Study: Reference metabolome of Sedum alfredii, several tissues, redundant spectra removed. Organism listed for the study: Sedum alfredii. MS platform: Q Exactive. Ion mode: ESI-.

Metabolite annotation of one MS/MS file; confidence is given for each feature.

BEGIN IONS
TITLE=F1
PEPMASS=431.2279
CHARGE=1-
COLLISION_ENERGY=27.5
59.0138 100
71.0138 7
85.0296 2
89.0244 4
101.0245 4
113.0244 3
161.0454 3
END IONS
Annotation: Main product ions: 101.0245 C4H5O3-, 71.0138 C3H3O2-, 59.0138 C2H3O2-. Ion formula C21H35O9-; adduct and structure open. Estimated probability 1.00.

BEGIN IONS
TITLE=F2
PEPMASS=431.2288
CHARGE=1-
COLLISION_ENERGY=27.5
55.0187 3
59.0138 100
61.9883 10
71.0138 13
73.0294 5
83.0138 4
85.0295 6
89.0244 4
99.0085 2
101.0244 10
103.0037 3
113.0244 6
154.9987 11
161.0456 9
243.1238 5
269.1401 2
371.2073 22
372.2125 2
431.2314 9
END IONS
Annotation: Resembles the [M+HCOO]- spectrum of 3,5,5-Trimethyl-4-[3-(beta-D-glucopyranosyloxy)butyl]-2-cyclohexene-1-one (CC1=CC(=O)CC(C)(C)C1CCC(C)OC1OC(CO)C(O)C(O)C1O, m/z 417.2130); the precursor differs by +CH2. Likely C20H34O7, observed as [M+HCOO]-. Probably one more CH2 (methylated form or homolog); the site is not known. The link is tentative.

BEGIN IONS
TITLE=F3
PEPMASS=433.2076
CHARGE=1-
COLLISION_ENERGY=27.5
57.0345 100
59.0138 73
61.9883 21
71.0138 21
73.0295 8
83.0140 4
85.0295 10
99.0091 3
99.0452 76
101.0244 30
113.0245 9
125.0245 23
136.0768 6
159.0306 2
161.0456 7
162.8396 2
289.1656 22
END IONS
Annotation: Assigned ions: 99.0452 C5H7O2-, 59.0138 C2H3O2-, 57.0345 C3H5O-. Ion formula C20H33O10-; adduct and structure open. Estimated probability 1.00.

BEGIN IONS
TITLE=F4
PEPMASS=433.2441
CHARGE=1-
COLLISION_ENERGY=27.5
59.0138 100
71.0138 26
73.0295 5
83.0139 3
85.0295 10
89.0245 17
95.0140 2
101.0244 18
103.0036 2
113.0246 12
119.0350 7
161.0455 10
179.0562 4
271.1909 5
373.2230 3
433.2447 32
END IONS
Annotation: Ion formula C21H37O9-; adduct and structure open. Estimated probability 1.00.

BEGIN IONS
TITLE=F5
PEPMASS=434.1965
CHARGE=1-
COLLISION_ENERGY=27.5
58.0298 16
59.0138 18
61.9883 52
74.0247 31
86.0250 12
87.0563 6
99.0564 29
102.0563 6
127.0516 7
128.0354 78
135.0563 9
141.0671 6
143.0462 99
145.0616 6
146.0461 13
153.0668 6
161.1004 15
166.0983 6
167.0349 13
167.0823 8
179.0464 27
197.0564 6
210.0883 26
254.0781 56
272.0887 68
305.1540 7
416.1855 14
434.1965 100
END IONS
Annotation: Fragments: 210.0883 C9H12N3O3-, 179.0464 C8H7N2O3-, 143.0462 C5H7N2O3-, 128.0354 C5H6NO3-, 99.0564 C4H7N2O-, 74.0247 C2H4NO2-. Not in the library, but it fragments like S-hexyl-glutathione (CCCCCCSCC(NC(=O)CCC(N)C(=O)O)C(=O)NCC(=O)O) offset by +44.0262 = +C2H4O. Formula C18H33N3O7S, [M-H]-. The formula is firmer than the structure.

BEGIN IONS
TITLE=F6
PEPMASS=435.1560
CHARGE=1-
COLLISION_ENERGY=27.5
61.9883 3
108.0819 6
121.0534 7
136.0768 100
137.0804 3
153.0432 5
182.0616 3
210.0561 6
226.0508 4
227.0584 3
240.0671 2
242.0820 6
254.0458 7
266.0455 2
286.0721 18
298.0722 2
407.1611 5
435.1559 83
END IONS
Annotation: Assigned ions: 286.0721 C15H12NO5-, 136.0768 C8H10NO-. C24H23N2O6-; most likely C24H24N2O6 as [M-H]-. No structure assigned. Estimated probability 0.95.

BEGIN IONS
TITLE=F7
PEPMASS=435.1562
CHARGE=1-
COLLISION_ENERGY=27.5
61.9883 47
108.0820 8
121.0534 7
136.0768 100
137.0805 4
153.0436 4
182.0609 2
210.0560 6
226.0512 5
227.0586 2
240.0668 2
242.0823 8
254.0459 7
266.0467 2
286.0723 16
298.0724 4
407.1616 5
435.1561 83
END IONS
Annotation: Ion formula C24H23N2O6-; adduct and structure open. Estimated probability 0.99.

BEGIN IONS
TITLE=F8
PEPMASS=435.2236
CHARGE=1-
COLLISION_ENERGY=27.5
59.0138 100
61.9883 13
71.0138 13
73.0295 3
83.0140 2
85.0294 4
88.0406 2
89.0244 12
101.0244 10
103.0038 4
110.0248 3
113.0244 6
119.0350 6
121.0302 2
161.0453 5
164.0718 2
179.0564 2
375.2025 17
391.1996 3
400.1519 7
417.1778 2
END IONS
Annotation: Ion formula C20H35O10-; adduct and structure open. Estimated probability 0.98.

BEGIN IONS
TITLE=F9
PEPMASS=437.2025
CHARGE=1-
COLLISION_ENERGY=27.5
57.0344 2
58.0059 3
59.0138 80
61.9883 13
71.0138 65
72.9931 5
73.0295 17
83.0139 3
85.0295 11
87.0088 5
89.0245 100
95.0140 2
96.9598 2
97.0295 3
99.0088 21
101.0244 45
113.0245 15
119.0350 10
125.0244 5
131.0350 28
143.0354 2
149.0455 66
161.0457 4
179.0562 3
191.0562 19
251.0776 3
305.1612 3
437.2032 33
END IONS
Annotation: Ion formula C19H33O11-; adduct and structure open. Estimated probability 0.99.

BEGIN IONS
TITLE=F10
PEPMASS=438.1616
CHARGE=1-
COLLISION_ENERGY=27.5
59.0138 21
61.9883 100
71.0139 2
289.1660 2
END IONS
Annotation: Formula only (level 4): ion C17H28NO12-; adduct uncertain.

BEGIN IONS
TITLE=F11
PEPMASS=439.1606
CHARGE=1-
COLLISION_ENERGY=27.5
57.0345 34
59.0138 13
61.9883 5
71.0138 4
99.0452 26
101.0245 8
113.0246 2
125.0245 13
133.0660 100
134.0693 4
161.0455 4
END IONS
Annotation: Fragment formulas: 133.0660 C9H9O-, 99.0452 C5H7O2-, 59.0138 C2H3O2-, 57.0345 C3H5O-. C21H27O10-; most likely C21H28O10 as [M-H]-. No structure assigned. Estimated probability 0.99.

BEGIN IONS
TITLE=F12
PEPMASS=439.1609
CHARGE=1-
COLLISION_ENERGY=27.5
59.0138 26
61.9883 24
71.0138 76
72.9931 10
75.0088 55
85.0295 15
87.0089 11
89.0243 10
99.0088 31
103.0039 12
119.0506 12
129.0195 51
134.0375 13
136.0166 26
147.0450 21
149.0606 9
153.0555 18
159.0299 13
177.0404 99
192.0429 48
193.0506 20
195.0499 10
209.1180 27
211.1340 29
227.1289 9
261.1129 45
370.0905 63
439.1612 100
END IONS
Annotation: Peaks explained: 211.1340 C12H19O3-, 177.0404 C6H9O6-, 129.0195 C5H5O4-, 99.0088 C4H3O3-, 75.0088 C2H3O3-, 71.0138 C3H3O2-. Ion formula C21H27O10-; adduct and structure open. Estimated probability 1.00.

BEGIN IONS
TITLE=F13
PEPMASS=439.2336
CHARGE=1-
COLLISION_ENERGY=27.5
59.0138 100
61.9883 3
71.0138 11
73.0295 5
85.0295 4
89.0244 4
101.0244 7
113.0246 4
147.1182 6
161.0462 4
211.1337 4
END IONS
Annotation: C23H35O8-; most likely C23H36O8 as [M-H]-. No structure assigned. Likely class: Prenol lipids. Estimated probability 0.96.

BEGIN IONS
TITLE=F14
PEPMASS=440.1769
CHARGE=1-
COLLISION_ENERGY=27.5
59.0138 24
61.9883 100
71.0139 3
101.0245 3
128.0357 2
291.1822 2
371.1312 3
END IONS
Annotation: Precursor ion composition C17H30NO12-; no structure assigned.

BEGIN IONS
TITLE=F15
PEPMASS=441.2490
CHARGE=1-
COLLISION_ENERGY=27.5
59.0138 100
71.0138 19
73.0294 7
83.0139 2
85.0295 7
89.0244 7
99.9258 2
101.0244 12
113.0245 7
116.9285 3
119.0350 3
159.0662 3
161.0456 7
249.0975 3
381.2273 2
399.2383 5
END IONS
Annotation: C23H37O8-; most likely C23H38O8 as [M-H]-. No structure assigned. Estimated probability 0.91.

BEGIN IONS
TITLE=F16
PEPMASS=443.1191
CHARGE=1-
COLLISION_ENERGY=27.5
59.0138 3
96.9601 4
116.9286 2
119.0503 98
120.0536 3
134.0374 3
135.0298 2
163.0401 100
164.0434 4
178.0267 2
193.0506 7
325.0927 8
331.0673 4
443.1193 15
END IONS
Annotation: C19H23O12-; most likely C19H24O12 as [M-H]-. No structure assigned. Estimated probability 0.99.

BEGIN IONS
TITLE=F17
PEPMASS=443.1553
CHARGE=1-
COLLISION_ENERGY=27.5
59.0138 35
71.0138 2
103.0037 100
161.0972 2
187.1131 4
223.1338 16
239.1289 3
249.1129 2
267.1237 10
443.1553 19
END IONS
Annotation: Assigned ions: 103.0037 C3H3O4-, 59.0138 C2H3O2-. C20H27O11-; most likely C20H28O11 as [M-H]-. No structure assigned. Estimated probability 0.96.

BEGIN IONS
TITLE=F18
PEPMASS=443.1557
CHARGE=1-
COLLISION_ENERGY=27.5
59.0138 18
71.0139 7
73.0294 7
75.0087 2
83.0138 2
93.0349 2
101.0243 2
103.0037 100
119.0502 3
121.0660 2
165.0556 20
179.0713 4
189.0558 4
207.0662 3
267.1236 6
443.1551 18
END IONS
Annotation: C20H27O11-; most likely C20H28O11 as [M-H]-. No structure assigned. Estimated probability 0.91.

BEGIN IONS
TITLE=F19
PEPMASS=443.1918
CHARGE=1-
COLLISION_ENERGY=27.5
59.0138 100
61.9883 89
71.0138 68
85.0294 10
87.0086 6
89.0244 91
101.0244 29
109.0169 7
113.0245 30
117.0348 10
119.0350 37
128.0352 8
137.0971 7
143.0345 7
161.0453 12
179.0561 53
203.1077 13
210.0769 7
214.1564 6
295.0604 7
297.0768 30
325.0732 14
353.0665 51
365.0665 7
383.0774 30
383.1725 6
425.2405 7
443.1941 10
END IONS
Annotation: Peaks explained: 89.0244 C3H5O3-, 59.0138 C2H3O2-. Ion formula C21H31O10-; adduct and structure open. Estimated probability 1.00.

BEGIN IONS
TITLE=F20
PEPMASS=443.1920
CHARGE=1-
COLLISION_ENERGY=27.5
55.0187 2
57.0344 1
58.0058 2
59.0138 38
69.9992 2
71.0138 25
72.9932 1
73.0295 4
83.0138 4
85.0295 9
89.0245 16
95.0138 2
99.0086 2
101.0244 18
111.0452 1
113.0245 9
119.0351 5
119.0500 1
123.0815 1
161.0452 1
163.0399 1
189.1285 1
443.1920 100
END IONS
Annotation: C21H31O10-; most likely C21H32O10 as [M-H]-. No structure assigned. Estimated probability 0.98.
Possible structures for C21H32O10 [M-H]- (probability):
  dihydrophaseic acid 4-O-glucoside, CC(C=CC1(O)C2(C)COC1(C)CC(OC1OC(CO)C(O)C(O)C1O)C2)=CC(=O)O: 16%
  not listed: 84%

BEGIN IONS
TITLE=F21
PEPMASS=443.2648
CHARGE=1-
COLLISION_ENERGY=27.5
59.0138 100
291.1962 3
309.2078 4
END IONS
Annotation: Ion formula C23H39O8-; adduct and structure open. Estimated probability 0.95.

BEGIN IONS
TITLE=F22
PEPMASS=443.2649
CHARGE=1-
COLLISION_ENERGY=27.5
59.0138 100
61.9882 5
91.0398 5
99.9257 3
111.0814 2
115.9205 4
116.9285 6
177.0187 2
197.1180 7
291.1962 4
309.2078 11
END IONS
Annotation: Ion formula C23H39O8-; adduct and structure open. Estimated probability 0.95.
